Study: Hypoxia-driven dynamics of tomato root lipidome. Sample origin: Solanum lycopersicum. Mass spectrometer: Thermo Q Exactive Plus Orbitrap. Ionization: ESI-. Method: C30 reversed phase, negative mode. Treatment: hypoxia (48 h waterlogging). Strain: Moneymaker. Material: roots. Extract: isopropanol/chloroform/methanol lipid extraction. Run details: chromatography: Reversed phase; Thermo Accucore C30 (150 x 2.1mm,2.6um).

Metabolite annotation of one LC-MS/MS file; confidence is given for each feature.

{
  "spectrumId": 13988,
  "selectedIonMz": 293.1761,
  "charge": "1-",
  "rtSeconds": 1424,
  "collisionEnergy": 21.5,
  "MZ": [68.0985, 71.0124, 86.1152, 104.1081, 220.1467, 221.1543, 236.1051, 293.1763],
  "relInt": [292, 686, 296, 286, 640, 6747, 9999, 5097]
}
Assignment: Ion formula C17H25O4-; adduct and structure open. (p = 1.00).
Fragment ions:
221.1543 C14H21O2- (C3H4O2 lost)
236.1051 C13H16O4-•
293.1763 precursor

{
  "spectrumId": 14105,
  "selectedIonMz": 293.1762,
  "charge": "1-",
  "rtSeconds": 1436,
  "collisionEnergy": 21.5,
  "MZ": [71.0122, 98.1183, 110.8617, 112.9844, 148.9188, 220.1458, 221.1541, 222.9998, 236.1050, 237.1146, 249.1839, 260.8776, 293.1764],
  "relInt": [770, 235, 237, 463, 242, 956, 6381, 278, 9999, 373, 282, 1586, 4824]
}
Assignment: Ion C17H25O4-, likely [M-H]- of C17H26O4; structure open. (p = 0.99).
Possible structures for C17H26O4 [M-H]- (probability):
CC(C)(C)C1=CC(O)(CCC(=O)O)C=C(C(C)(C)C)C1=O (0.37)
CCOC(=O)C1=CC(O)(C(C)(C)C)C(=O)C(C(C)(C)C)=C1 (0.04)
(3,5-ditert-butyl-4-hydroxyphenyl) 3-hydroxypropanoate, CC(C)(C)c1cc(OC(=O)CCO)cc(C(C)(C)C)c1O (0.04)
something else (0.55)
Fragment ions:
221.1541 C14H21O2- (C3H4O2 lost)
236.1050 C13H16O4-•
293.1764 precursor

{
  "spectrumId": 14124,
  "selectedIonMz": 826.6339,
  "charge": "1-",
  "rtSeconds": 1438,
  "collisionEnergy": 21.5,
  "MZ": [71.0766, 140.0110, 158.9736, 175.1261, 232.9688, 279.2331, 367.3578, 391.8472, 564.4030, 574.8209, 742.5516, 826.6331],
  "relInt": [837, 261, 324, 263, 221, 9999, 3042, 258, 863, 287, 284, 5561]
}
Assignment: Fragments are those of a phosphatidylethanolamine. Mass fits PE 18:2_24:0, C47H90NO8P, as [M-H]-.
Fragment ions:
279.2331 C18H31O2-
367.3578 C24H47O2-
564.4030 C29H59NO7P-
826.6331 precursor

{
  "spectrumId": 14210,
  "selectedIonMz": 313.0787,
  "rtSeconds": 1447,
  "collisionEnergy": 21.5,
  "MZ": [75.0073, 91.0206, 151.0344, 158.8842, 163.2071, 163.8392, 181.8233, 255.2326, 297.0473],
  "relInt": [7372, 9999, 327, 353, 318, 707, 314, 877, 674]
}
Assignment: Unassigned.

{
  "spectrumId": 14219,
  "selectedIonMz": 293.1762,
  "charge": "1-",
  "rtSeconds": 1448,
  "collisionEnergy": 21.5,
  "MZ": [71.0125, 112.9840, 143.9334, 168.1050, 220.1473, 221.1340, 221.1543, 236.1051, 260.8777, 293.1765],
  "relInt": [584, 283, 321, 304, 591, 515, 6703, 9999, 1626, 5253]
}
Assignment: Ion formula C17H25O4-; adduct and structure open. (p = 1.00).
Fragment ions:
221.1340 C17H17- (H8O4 lost)
221.1543 C14H21O2- (C3H4O2 lost)
236.1051 C13H16O4-•
293.1765 precursor

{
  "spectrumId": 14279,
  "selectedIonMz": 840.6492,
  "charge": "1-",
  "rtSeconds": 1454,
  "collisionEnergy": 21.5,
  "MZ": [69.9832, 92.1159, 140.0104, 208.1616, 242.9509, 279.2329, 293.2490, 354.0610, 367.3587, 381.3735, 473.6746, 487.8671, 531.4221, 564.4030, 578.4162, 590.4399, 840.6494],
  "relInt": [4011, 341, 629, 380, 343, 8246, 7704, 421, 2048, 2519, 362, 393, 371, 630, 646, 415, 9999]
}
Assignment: Level 3: PE 43:2 | C48H92NO8P | [M-H]-.
Fragment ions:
279.2329 C18H31O2-
293.2490 C19H33O2-
367.3587 C24H47O2-
381.3735 C25H49O2-
564.4030 C29H59NO7P-
840.6494 precursor

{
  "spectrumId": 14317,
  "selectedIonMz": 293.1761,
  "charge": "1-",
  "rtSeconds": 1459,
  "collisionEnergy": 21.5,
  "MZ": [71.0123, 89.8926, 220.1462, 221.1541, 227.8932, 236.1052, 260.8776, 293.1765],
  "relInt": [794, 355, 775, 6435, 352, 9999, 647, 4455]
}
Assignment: Ion formula C17H25O4-; adduct and structure open. (p = 1.00).
Fragment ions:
221.1541 C14H21O2- (C3H4O2 lost)
236.1052 C13H16O4-•
293.1765 precursor

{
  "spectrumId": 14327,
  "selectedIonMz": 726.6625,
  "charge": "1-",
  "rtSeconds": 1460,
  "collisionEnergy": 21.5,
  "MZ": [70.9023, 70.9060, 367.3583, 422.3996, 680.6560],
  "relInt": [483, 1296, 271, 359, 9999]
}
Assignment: Ion formula C44H88NO6-; adduct and structure open. (p = 1.00).
Fragment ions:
680.6560 C43H86NO4- (CH2O2 lost)

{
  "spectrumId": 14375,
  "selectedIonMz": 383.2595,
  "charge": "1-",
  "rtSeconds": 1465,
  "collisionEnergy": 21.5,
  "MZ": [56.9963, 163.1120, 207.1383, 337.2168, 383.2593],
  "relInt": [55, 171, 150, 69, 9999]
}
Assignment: Ion formula C25H35O3-; adduct and structure open. (p = 0.98).
Fragment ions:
163.1120 C11H15O-
207.1383 C13H19O2-
337.2168 C23H29O2- (C2H6O lost)
383.2593 precursor

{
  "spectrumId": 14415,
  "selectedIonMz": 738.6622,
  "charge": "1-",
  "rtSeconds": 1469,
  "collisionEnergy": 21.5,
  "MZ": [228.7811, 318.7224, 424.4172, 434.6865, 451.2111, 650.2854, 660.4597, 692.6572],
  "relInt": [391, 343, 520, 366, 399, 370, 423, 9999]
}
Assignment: Ion formula C45H88NO6-; adduct and structure open. (p = 0.97).
Fragment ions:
692.6572 C44H86NO4- (CH2O2 lost)

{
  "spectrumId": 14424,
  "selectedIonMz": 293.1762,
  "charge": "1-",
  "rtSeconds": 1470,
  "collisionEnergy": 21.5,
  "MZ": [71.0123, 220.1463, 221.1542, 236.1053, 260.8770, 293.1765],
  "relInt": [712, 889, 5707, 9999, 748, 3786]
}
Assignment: Ion formula C17H25O4-; adduct and structure open. (p = 1.00).
Fragment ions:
221.1542 C14H21O2- (C3H4O2 lost)
236.1053 C13H16O4-•
293.1765 precursor

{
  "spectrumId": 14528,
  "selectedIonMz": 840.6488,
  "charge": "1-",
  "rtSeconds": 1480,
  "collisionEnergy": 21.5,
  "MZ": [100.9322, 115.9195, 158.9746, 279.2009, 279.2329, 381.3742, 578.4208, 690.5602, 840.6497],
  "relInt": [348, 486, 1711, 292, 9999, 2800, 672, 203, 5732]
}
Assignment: Ion formula C48H91NO8P-; adduct and structure open. (p = 1.00).
Fragment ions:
279.2329 C18H31O2-
381.3742 C25H49O2-
840.6497 precursor

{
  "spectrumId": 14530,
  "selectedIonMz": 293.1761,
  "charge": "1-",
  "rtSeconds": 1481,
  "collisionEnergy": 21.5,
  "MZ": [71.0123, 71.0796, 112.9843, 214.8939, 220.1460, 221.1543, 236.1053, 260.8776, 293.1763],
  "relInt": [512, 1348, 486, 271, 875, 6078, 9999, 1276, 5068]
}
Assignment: Ion C17H25O4-, likely [M-H]- of C17H26O4; structure open. (p = 0.99).
Possible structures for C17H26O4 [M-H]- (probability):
CC(C)(C)C1=CC(O)(CCC(=O)O)C=C(C(C)(C)C)C1=O (0.37)
CCOC(=O)C1=CC(O)(C(C)(C)C)C(=O)C(C(C)(C)C)=C1 (0.04)
(3,5-ditert-butyl-4-hydroxyphenyl) 3-hydroxypropanoate, CC(C)(C)c1cc(OC(=O)CCO)cc(C(C)(C)C)c1O (0.04)
something else (0.55)
Fragment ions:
221.1543 C14H21O2- (C3H4O2 lost)
236.1053 C13H16O4-•
293.1763 precursor

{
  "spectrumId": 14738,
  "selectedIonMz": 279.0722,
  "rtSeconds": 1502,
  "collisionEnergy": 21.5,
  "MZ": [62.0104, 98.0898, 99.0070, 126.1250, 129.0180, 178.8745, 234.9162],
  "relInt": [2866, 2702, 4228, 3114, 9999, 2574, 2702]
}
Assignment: Unassigned.

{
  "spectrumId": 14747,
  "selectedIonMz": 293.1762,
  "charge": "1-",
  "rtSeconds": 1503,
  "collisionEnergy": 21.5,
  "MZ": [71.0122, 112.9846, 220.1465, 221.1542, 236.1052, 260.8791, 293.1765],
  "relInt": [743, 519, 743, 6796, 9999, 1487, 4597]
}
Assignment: Ion C17H25O4-, likely [M-H]- of C17H26O4; structure open. (p = 0.99).
Possible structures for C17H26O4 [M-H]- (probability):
CC(C)(C)C1=CC(O)(CCC(=O)O)C=C(C(C)(C)C)C1=O (0.37)
CCOC(=O)C1=CC(O)(C(C)(C)C)C(=O)C(C(C)(C)C)=C1 (0.04)
(3,5-ditert-butyl-4-hydroxyphenyl) 3-hydroxypropanoate, CC(C)(C)c1cc(OC(=O)CCO)cc(C(C)(C)C)c1O (0.04)
something else (0.55)
Fragment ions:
221.1542 C14H21O2- (C3H4O2 lost)
236.1052 C13H16O4-•
293.1765 precursor

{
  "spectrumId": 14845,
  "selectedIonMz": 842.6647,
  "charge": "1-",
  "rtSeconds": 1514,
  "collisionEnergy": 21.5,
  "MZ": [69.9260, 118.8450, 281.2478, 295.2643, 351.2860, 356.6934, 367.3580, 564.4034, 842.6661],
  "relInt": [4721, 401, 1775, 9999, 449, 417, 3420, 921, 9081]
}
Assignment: Ion C48H93NO8P-, likely [M-H]- of C48H94NO8P; structure open. Likely class: Glycerophospholipids. (p = 0.97).
Fragment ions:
281.2478 C18H33O2-
295.2643 C19H35O2-
367.3580 C24H47O2-
564.4034 C29H59NO7P-
842.6661 precursor

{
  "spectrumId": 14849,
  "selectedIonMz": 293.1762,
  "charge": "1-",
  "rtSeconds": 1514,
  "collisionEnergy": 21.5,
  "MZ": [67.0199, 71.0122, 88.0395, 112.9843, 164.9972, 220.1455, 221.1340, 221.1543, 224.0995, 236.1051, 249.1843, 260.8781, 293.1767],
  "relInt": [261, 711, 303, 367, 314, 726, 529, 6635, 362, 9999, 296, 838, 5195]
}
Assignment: Ion C17H25O4-, likely [M-H]- of C17H26O4; structure open. (p = 0.99).
Possible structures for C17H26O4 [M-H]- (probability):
CC(C)(C)C1=CC(O)(CCC(=O)O)C=C(C(C)(C)C)C1=O (0.37)
CCOC(=O)C1=CC(O)(C(C)(C)C)C(=O)C(C(C)(C)C)=C1 (0.04)
(3,5-ditert-butyl-4-hydroxyphenyl) 3-hydroxypropanoate, CC(C)(C)c1cc(OC(=O)CCO)cc(C(C)(C)C)c1O (0.04)
something else (0.55)
Fragment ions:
221.1340 C17H17- (H8O4 lost)
221.1543 C14H21O2- (C3H4O2 lost)
236.1051 C13H16O4-•
293.1767 precursor

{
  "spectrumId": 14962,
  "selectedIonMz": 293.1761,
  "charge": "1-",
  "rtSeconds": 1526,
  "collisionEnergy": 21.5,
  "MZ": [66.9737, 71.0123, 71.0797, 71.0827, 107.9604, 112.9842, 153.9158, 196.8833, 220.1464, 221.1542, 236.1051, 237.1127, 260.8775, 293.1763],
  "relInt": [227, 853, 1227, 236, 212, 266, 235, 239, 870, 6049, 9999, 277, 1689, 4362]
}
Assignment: Ion C17H25O4-, likely [M-H]- of C17H26O4; structure open. (p = 0.99).
Possible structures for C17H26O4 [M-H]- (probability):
CC(C)(C)C1=CC(O)(CCC(=O)O)C=C(C(C)(C)C)C1=O (0.37)
CCOC(=O)C1=CC(O)(C(C)(C)C)C(=O)C(C(C)(C)C)=C1 (0.04)
(3,5-ditert-butyl-4-hydroxyphenyl) 3-hydroxypropanoate, CC(C)(C)c1cc(OC(=O)CCO)cc(C(C)(C)C)c1O (0.04)
something else (0.55)
Fragment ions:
221.1542 C14H21O2- (C3H4O2 lost)
236.1051 C13H16O4-•
293.1763 precursor
